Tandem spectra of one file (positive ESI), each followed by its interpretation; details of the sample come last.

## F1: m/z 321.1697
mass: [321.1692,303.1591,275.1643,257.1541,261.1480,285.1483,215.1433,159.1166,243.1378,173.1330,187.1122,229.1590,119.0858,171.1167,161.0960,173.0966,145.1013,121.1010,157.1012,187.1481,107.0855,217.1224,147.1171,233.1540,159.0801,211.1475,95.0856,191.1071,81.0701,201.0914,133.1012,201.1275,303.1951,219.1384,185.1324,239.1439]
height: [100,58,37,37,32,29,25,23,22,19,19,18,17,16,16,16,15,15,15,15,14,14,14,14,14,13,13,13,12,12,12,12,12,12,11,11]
assignment: ["C18H25O5+ precursor","C18H23O4+ (H2O lost)","C17H23O3+ (CH2O2 lost)","C17H21O2+ (CH2O2 + H2O lost)","C16H21O3+ (C2H4O2 lost)","C18H21O3+ (2 H2O lost)","C15H19O+","C12H15+","C16H19O2+ (C2H6O3 lost)","C13H17+","C13H15O+","C16H21O+ (C2H4O4 lost)","C9H11+","C13H15+","C11H13O+","C12H13O+","C11H13+","C9H13+","C12H13+","C14H19+","C8H11+","C14H17O2+","C11H15+","C15H21O2+ (C3H4O3 lost)","C11H11O+","C16H19+","C7H11+","C12H15O2+","C6H9+","C13H13O2+","C10H13+","C14H17O+",null,"C14H19O2+","C14H17+","C17H19O+ (CH6O4 lost)"]
What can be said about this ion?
Ion C18H25O5+, likely [M+H]+ of C18H24O5; structure open. Retention 441 s.

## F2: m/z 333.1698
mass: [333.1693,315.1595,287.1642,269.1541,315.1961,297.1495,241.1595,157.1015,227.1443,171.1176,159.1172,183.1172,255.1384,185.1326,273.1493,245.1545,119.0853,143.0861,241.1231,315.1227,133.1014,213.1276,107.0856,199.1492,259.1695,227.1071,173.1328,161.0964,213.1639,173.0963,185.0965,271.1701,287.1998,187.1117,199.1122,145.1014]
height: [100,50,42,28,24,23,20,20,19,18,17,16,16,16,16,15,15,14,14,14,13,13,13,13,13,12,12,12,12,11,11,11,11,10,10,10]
assignment: ["C19H25O5+ precursor","C19H23O4+ (H2O lost)","C18H23O3+ (CH2O2 lost)","C18H21O2+ (CH2O2 + H2O lost)",null,"C19H21O3+ (2 H2O lost)","C17H21O+ (C2H4O4 lost)","C12H13+",null,"C13H15+","C12H15+","C14H15+","C17H19O2+ (C2H6O3 lost)","C14H17+","C17H21O3+ (C2H4O2 lost)","C16H21O2+ (C3H4O3 lost)","C9H11+","C11H11+","C16H17O2+ (C3H8O3 lost)",null,"C10H13+","C15H17O+","C8H11+","C15H19+","C17H23O2+ (C2H2O3 lost)","C15H15O2+","C13H17+","C11H13O+","C16H21+","C12H13O+","C13H13O+","C18H23O2+ (CH2O3 lost)",null,"C13H15O+","C14H15O+","C11H13+"]
Identity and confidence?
Ion formula C19H25O5+; adduct and structure open. Retention 439 s.

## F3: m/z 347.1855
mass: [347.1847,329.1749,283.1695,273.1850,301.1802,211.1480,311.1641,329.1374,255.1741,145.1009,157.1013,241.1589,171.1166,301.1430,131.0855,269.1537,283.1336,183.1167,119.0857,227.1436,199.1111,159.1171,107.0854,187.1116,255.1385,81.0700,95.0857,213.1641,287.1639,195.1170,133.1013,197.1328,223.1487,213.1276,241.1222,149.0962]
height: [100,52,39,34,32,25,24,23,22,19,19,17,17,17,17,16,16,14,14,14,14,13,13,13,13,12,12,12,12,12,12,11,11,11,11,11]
assignment: ["C20H27O5+ precursor","C20H25O4+ (H2O lost)","C19H23O2+ (CH2O2 + H2O lost)","C18H25O2+ (C2H2O3 lost)","C19H25O3+ (CH2O2 lost)","C16H19+","C20H23O3+ (2 H2O lost)",null,"C18H23O+ (C2H4O4 lost)","C11H13+","C12H13+","C17H21O+","C13H15+","C18H21O4+ (C2H6O lost)","C10H11+","C18H21O2+ (C2H6O3 lost)","C18H19O3+ (C2H8O2 lost)","C14H15+","C9H11+","C16H19O+","C14H15O+","C12H15+","C8H11+","C13H15O+","C17H19O2+ (C3H8O3 lost)","C6H9+","C7H11+","C16H21+","C18H23O3+ (C2H4O2 lost)","C15H15+","C10H13+","C15H17+","C17H19+","C15H17O+","C16H17O2+","C10H13O+"]
What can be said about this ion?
Ion formula C20H27O5+; adduct and structure open. Retention 443 s.

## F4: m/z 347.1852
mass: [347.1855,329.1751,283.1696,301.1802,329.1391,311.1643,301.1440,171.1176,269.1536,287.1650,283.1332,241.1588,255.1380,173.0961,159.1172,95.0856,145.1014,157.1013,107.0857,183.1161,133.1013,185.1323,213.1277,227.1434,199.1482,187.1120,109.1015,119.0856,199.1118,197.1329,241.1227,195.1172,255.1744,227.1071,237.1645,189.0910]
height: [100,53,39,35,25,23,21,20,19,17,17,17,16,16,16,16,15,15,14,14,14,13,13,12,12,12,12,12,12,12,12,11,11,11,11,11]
assignment: ["C20H27O5+ precursor","C20H25O4+ (H2O lost)","C19H23O2+ (CH2O2 + H2O lost)","C19H25O3+ (CH2O2 lost)",null,"C20H23O3+ (2 H2O lost)","C18H21O4+ (C2H6O lost)","C13H15+","C18H21O2+ (C2H6O3 lost)","C18H23O3+ (C2H4O2 lost)","C18H19O3+ (C2H8O2 lost)","C17H21O+","C17H19O2+ (C3H8O3 lost)","C12H13O+","C12H15+","C7H11+","C11H13+","C12H13+","C8H11+","C14H15+","C10H13+","C14H17+","C15H17O+","C16H19O+","C15H19+","C13H15O+","C8H13+","C9H11+","C14H15O+","C15H17+","C16H17O2+","C15H15+","C18H23O+ (C2H4O4 lost)","C15H15O2+","C18H21+","C12H13O2+"]
Annotation?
Ion formula C20H27O5+; adduct and structure open. Retention 437 s.

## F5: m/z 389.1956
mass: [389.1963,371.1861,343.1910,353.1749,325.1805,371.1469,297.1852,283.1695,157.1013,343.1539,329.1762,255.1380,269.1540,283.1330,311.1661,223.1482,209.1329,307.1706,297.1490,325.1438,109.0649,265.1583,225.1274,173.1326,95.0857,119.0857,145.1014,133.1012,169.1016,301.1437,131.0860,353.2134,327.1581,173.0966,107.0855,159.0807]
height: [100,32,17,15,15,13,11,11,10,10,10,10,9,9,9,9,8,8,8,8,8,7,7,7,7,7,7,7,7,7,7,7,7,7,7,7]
assignment: ["C22H29O6+ precursor","C22H27O5+ (H2O lost)","C21H27O4+ (CH2O2 lost)","C22H25O4+ (2 H2O lost)","C21H25O3+ (CH2O2 + H2O lost)",null,"C20H25O2+ (C2H4O4 lost)","C19H23O2+","C12H13+","C20H23O5+ (C2H6O lost)",null,"C17H19O2+","C18H21O2+","C18H19O3+",null,"C17H19+","C16H17+",null,"C19H21O3+ (C3H8O3 lost)","C20H21O4+ (C2H8O2 lost)","C7H9O+","C19H21O+","C16H17O+","C13H17+","C7H11+","C9H11+","C11H13+","C10H13+","C13H13+","C18H21O4+ (C4H8O2 lost)","C10H11+",null,null,"C12H13O+","C8H11+","C11H11O+"]
Best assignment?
Ion formula C22H29O6+; adduct and structure open. Retention 437 s.

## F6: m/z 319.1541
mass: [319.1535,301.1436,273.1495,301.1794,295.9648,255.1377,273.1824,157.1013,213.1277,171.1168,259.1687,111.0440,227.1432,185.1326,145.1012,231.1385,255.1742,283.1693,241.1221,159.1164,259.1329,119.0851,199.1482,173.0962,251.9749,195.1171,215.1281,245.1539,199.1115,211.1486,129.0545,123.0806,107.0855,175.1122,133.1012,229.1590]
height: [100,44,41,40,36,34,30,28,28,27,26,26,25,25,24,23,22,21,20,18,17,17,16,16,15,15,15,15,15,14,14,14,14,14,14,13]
assignment: ["C18H23O5+ precursor","C18H21O4+ (H2O lost)","C17H21O3+ (CH2O2 lost)",null,null,"C17H19O2+ (CH2O2 + H2O lost)",null,"C12H13+","C15H17O+","C13H15+",null,"C6H7O2+","C16H19O+ (C2H4O4 lost)","C14H17+","C11H13+","C15H19O2+ (C3H4O3 lost)",null,null,"C16H17O2+ (C2H6O3 lost)","C12H15+","C16H19O3+ (C2H4O2 lost)","C9H11+","C15H19+","C12H13O+",null,"C15H15+","C11H19O4+","C16H21O2+ (C2H2O3 lost)","C14H15O+","C16H19+","C6H9O3+","C8H11O+","C8H11+","C12H15O+","C10H13+","C16H21O+ (C2H2O4 lost)"]
Identity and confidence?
Ion formula C18H23O5+; adduct and structure open. Retention 442 s.
Ranked candidates for C18H22O5 [M+H]+: Laurycolactone A, CC1=CC(=O)C2(C)C1CC(=O)C1(C)C3C(=O)OC(C3C)C(O)C21: 0.14; CCC1OC(=O)C=C2C3(C)CCCC4(C)C(=O)OC(C43)C3OC213 (in silico): 0.04; 3-hydroxy-5,17-dioxo-4,5-secoestra-2,10-diene-3-oic acid, CC12CCC3C(=CC=C(O)C(=O)O)C(=O)CCC3C1CCC2=O: 0.04; not listed: 0.78

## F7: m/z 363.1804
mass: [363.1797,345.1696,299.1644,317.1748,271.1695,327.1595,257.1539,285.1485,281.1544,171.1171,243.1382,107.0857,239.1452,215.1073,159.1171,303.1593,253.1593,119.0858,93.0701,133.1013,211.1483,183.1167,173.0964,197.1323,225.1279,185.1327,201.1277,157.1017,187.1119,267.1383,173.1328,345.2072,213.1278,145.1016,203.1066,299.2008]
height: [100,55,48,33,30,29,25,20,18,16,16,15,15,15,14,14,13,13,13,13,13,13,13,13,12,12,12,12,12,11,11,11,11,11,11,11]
assignment: ["C20H27O6+ precursor","C20H25O5+ (H2O lost)","C19H23O3+ (CH2O2 + H2O lost)","C19H25O4+ (CH2O2 lost)","C18H23O2+ (C2H4O4 lost)","C20H23O4+ (2 H2O lost)","C17H21O2+","C18H21O3+ (C2H6O3 lost)","C19H21O2+ (CH6O4 lost)","C13H15+","C16H19O2+","C8H11+",null,"C14H15O2+","C12H15+","C18H23O4+ (C2H4O2 lost)","C18H21O+","C9H11+","C7H9+","C10H13+","C16H19+","C14H15+","C12H13O+","C15H17+","C16H17O+","C14H17+","C14H17O+","C12H13+","C13H15O+","C18H19O2+ (C2H8O4 lost)","C13H17+",null,"C15H17O+","C11H13+","C13H15O2+",null]
Which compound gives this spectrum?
Ion C20H27O6+, likely [M+H]+ of C20H26O6; structure open. Retention 442 s.

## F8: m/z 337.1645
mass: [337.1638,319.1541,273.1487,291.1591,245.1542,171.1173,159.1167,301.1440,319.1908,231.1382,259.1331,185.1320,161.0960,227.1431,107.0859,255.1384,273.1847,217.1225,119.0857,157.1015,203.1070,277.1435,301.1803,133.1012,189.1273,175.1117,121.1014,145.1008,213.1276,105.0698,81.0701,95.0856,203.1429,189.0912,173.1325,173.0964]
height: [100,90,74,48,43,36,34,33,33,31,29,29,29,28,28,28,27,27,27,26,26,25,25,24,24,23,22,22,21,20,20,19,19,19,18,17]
assignment: ["C18H25O6+ precursor","C18H23O5+ (H2O lost)","C17H21O3+ (CH2O2 + H2O lost)","C17H23O4+ (CH2O2 lost)","C16H21O2+ (C2H4O4 lost)","C13H15+","C12H15+","C18H21O4+ (2 H2O lost)",null,"C15H19O2+","C16H19O3+ (C2H6O3 lost)","C14H17+","C11H13O+","C16H19O+","C8H11+","C17H19O2+ (CH6O4 lost)",null,"C14H17O2+","C9H11+","C12H13+","C13H15O2+","C16H21O4+ (C2H4O2 lost)",null,"C10H13+","C13H17O+","C12H15O+","C9H13+","C11H13+","C15H17O+","C8H9+","C6H9+","C7H11+","C14H19O+","C12H13O2+","C13H17+","C12H13O+"]
What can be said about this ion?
Ion C18H25O6+, likely [M+H]+ of C18H24O6; structure open. Retention 436 s.

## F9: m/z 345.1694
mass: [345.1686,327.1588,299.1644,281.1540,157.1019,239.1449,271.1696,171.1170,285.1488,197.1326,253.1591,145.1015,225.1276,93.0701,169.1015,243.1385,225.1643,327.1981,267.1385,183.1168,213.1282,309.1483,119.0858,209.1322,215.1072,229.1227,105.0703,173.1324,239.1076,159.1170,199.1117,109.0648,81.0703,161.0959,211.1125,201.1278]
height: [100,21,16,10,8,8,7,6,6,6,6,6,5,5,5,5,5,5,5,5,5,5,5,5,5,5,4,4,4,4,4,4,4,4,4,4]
assignment: ["C20H25O5+ precursor","C20H23O4+ (H2O lost)","C19H23O3+ (CH2O2 lost)","C19H21O2+ (CH2O2 + H2O lost)","C12H13+",null,"C18H23O2+ (C2H2O3 lost)","C13H15+","C18H21O3+ (C2H4O2 lost)","C15H17+","C18H21O+ (C2H4O4 lost)","C11H13+","C16H17O+","C7H9+","C13H13+","C16H19O2+","C17H21+",null,"C18H19O2+ (C2H6O3 lost)","C14H15+","C15H17O+","C20H21O3+ (2 H2O lost)","C9H11+","C16H17+","C14H15O2+","C15H17O2+","C8H9+","C13H17+","C16H15O2+","C12H15+","C14H15O+","C7H9O+","C6H9+","C11H13O+","C15H15O+","C14H17O+"]
Which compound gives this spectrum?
Ion formula C20H25O5+; adduct and structure open. Retention 438 s.

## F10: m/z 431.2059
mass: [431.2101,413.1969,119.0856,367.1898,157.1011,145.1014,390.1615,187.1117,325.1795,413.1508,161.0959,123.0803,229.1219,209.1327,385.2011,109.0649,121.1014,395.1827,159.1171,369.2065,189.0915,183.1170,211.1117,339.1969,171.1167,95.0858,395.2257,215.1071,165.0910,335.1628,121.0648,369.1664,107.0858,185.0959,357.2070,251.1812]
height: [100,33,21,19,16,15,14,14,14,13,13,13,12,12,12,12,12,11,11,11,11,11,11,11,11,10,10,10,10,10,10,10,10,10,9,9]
assignment: ["C24H31O7+ precursor","C24H29O6+ (H2O lost)","C9H11+","C23H27O4+ (CH2O2 + H2O lost)","C12H13+","C11H13+",null,"C13H15O+","C21H25O3+",null,"C11H13O+","C8H11O+","C15H17O2+","C16H17+","C23H29O5+ (CH2O2 lost)","C7H9O+","C9H13+",null,"C12H15+","C23H29O4+ (CH2O3 lost)","C12H13O2+","C14H15+","C15H15O+",null,"C13H15+","C7H11+",null,"C14H15O2+","C10H13O2+",null,"C8H9O+",null,"C8H11+","C13H13O+","C22H29O4+ (C2H2O3 lost)",null]
Identity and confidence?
Ion formula C24H31O7+; adduct and structure open. Retention 443 s.

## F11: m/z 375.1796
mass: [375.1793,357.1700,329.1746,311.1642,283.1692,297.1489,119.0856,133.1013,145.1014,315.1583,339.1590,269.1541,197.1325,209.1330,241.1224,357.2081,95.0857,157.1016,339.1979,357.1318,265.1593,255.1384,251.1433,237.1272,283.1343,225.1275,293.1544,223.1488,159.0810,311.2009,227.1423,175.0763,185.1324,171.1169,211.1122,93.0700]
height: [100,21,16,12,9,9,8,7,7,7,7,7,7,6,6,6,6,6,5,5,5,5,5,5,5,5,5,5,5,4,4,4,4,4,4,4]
assignment: ["C21H27O6+ precursor","C21H25O5+ (H2O lost)","C20H25O4+ (CH2O2 lost)","C20H23O3+ (CH2O2 + H2O lost)","C19H23O2+ (C2H4O4 lost)","C19H21O3+ (C2H6O3 lost)","C9H11+","C10H13+","C11H13+","C19H23O4+ (C2H4O2 lost)","C21H23O4+ (2 H2O lost)","C18H21O2+","C15H17+","C16H17+","C16H17O2+",null,"C7H11+","C12H13+",null,null,"C19H21O+","C17H19O2+","C18H19O+","C17H17O+",null,"C16H17O+","C20H21O2+ (CH6O4 lost)","C17H19+","C11H11O+",null,"C16H19O+","C11H11O2+","C14H17+","C13H15+","C15H15O+","C7H9+"]
Best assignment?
Ion formula C21H27O6+; adduct and structure open. Retention 439 s.

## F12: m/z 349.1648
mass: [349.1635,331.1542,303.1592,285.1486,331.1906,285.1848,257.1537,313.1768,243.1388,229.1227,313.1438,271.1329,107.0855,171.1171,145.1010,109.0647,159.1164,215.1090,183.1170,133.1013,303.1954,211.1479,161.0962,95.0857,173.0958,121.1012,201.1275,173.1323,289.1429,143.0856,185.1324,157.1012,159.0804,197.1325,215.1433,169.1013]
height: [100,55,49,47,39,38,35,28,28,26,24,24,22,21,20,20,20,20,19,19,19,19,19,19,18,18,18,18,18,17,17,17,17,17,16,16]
assignment: ["C19H25O6+ precursor","C19H23O5+ (H2O lost)","C18H23O4+ (CH2O2 lost)","C18H21O3+ (CH2O2 + H2O lost)",null,null,"C17H21O2+ (C2H4O4 lost)",null,"C16H19O2+","C15H17O2+","C19H21O4+ (2 H2O lost)","C17H19O3+ (C2H6O3 lost)","C8H11+","C13H15+","C11H13+","C7H9O+","C12H15+",null,"C14H15+","C10H13+",null,"C16H19+","C11H13O+","C7H11+","C12H13O+","C9H13+","C14H17O+","C13H17+","C17H21O4+ (C2H4O2 lost)","C11H11+","C14H17+","C12H13+","C11H11O+","C15H17+","C15H19O+","C13H13+"]
What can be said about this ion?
Ion C19H25O6+, likely [M+H]+ of C19H24O6; structure open. Retention 443 s.

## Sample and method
Source given for the study: environmental samples
Acquired on: Q Exactive
Sample metadata: method: C18 reverse phase, Q Exactive, positive ESI; material: dissolved organic matter from seawater (PPL extract); extract: solid phase extraction (PPL), methanol
Dataset: Lab ETNP 2017 and 2018
Keywords: DOM, marine metabolomes
Repository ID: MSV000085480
